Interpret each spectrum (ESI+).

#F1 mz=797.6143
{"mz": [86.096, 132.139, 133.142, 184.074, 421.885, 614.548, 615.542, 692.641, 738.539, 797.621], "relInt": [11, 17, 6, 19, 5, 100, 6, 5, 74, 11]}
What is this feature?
Ion C43H87N2NaO7P+, likely [M+Na]+ of C43H87N2O7P; structure open. (p = 0.95). Retention time: 14.2 min. Energy setting: 30.
Peak formulas, by exact mass: 86.096 C5H12N+; 132.139 C7H18NO+; 615.542 C37H72N2NaO3+; 738.539 C40H78NNaO7P+; 797.621 C43H87N2NaO7P+ precursor

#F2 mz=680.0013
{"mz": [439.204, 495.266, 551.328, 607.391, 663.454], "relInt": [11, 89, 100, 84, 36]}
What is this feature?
No confident match or formula. Retention time: 14.2 min. Energy setting: 30.

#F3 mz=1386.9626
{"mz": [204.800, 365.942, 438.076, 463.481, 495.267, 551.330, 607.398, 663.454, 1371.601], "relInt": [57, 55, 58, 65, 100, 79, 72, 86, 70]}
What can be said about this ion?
Unassigned. Retention time: 14.2 min. Energy setting: 30.

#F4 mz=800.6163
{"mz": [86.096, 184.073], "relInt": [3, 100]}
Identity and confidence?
Ion C45H87NO8P+, likely [M+H]+ of C45H86NO8P; structure open. (p = 0.98). Retention time: 14.2 min. Energy setting: 30.
Peak formulas, by exact mass: 184.073 C5H15NO4P+

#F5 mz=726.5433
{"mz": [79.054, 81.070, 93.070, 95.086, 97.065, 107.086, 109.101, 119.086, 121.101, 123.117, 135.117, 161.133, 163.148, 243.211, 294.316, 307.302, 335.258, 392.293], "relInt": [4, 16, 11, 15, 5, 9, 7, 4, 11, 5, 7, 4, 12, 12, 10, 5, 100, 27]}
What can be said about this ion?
Ion formula C41H77NO7P+; adduct and structure open. Likely class: Glycerophospholipids. (p = 0.98). Retention time: 14.4 min. Energy setting: 30.
Peak formulas, by exact mass: 79.054 C6H7+; 81.070 C6H9+; 93.070 C7H9+; 95.086 C7H11+; 97.065 C6H9O+; 107.086 C8H11+; 109.101 C8H13+; 119.086 C9H11+; 121.101 C9H13+; 123.117 C9H15+; 135.117 C10H15+; 161.133 C12H17+; 163.148 C12H19+; 294.316 C20H40N+; 335.258 C21H35O3+; 392.293 C27H38NO+

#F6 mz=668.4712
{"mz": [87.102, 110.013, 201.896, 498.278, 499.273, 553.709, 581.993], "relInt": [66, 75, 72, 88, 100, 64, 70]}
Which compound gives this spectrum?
Not annotated. Retention time: 14.3 min. Energy setting: 30.

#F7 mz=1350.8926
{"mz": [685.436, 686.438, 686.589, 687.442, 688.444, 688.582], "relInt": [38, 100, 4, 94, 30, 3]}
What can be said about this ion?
Unassigned. Retention time: 14.2 min. Energy setting: 30.

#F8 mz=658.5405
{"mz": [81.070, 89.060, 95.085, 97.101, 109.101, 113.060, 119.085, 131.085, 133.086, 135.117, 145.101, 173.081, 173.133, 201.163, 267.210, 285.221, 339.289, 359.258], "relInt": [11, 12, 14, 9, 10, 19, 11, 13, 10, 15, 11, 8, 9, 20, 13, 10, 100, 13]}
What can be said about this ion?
Ion formula probably C41H72NO5+. Retention time: 14.4 min. Energy setting: 30.
Peak formulas, by exact mass: 81.070 C6H9+; 95.085 C7H11+; 97.101 C7H13+; 109.101 C8H13+; 113.060 C6H9O2+; 119.085 C9H11+; 131.085 C10H11+; 135.117 C10H15+; 145.101 C11H13+; 173.081 C8H13O4+; 173.133 C13H17+; 201.163 C15H21+; 267.210 C20H27+; 285.221 C20H29O+; 339.289 C21H39O3+; 359.258 C23H35O3+

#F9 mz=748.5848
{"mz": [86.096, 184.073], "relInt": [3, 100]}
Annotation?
Ion C41H83NO8P+, likely [M+H]+ of C41H82NO8P; structure open. Likely class: Glycerophospholipids. (p = 0.98). Retention time: 13.9 min. Energy setting: 30.
Peak formulas, by exact mass: 184.073 C5H15NO4P+

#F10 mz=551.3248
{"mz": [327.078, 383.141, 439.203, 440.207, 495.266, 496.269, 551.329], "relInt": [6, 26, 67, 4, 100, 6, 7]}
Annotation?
Unknown. Retention time: 14.2 min. Energy setting: 30.

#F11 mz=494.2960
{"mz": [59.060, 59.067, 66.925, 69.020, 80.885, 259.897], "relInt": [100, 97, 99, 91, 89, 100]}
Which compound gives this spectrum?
No confident match or formula. Retention time: 14.0 min. Energy setting: 30.

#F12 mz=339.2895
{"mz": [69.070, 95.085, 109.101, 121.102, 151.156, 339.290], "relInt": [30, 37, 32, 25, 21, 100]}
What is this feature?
Ion formula C21H39O3+; adduct and structure open. (p = 1.00). Retention time: 14.2 min. Energy setting: 30.
Peak formulas, by exact mass: 69.070 C5H9+; 95.085 C7H11+; 109.101 C8H13+; 121.102 C9H13+; 339.290 C21H39O3+ precursor

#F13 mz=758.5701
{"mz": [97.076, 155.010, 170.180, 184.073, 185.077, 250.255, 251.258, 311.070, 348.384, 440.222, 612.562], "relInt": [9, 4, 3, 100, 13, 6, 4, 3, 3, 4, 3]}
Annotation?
Fragments are those of a phosphatidylcholine. Mass fits PC 34:2, C42H80NO8P, as [M+H]+. Retention time: 14.2 min. Energy setting: 30.
Peak formulas, by exact mass: 155.010 C3H8O5P+; 184.073 C5H15NO4P+

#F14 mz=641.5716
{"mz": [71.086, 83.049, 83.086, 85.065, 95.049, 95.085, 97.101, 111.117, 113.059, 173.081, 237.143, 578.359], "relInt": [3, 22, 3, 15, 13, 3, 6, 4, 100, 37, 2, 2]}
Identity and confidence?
Ion formula probably C39H77O6+. (p = 0.61). Retention time: 14.3 min. Energy setting: 30.
Peak formulas, by exact mass: 83.049 C5H7O+; 85.065 C5H9O+; 95.049 C6H7O+; 97.101 C7H13+; 111.117 C8H15+; 113.059 C6H9O2+; 173.081 C8H13O4+

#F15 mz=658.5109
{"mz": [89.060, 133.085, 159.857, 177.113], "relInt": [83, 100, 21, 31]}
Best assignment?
Ion C33H72NO11+, likely [M+NH4]+ of C33H68O11; structure open. Likely class: Organooxygen compounds. (p = 0.94). Retention time: 13.9 min. Energy setting: 30.
Structure candidates for C33H68O11 [M+NH4]+, most likely first: C13-Alcohol-10-ethoxylate, CCCCCCCCCCCCCOCCOCCOCCOCCOCCOCCOCCOCCOCCOCCO, p=30%; CC(C)CCCCCCCCCCOCCOCCOCCOCCOCCOCCOCCOCCOCCOCCO, p=4%; other, p=66%
Peak formulas, by exact mass: 89.060 C4H9O2+; 133.085 C6H13O3+; 177.113 C8H17O4+

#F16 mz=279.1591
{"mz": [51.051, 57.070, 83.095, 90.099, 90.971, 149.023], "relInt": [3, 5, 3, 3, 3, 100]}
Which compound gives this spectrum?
Ion C16H23O4+, likely [M+H]+ of C16H22O4; structure open. Likely class: Benzene and substituted derivatives. (p = 0.96). Retention time: 13.9 min. Energy setting: 30.
Structure candidates for C16H22O4 [M+H]+, most likely first: Dibutyl phthalate, CCCCOC(=O)c1ccccc1C(=O)OCCCC, p=30%; Diisobutyl phthalate, CC(C)COC(=O)c1ccccc1C(=O)OCC(C)C, p=17%; Octyl hydrogen phthalate, CCCCCCCCOC(=O)c1ccccc1C(=O)O, p=4%; other, p=49%
Peak formulas, by exact mass: 57.070 C4H9+; 149.023 C8H5O3+

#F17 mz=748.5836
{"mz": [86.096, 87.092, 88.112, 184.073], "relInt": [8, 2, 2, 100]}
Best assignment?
Fragments are those of a phosphatidylcholine. Mass fits PC 33:0, C41H82NO8P, as [M+H]+. Retention time: 14.3 min. Energy setting: 30.
Peak formulas, by exact mass: 86.096 C5H12N+; 184.073 C5H15NO4P+

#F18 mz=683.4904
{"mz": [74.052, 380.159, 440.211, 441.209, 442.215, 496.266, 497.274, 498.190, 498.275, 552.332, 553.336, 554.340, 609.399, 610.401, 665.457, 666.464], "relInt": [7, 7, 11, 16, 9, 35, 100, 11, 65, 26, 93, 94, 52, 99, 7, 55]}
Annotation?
Unknown. Retention time: 14.2 min. Energy setting: 30.

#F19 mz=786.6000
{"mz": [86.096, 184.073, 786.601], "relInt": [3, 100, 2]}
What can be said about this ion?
Ion formula C44H85NO8P+; adduct and structure open. (p = 1.00). Retention time: 14.0 min. Energy setting: 30.
Peak formulas, by exact mass: 184.073 C5H15NO4P+; 786.601 C44H85NO8P+ precursor

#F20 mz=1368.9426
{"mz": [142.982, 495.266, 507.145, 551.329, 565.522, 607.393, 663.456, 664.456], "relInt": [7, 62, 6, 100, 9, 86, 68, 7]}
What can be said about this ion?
Not annotated. Retention time: 14.2 min. Energy setting: 30.

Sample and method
Source: Caenorhabditis elegans
MS platform: Thermo Orbitrap ID-X Tribrid
Sample: genotype: osm-8(dr170) mutant; medium: NGM plates with OP50, 51 mM NaCl; time: day 1 adult; method: positive mode lipidomics, C18; material: whole worms (day 1 adults); sample source: C.Elegans tissue
Project: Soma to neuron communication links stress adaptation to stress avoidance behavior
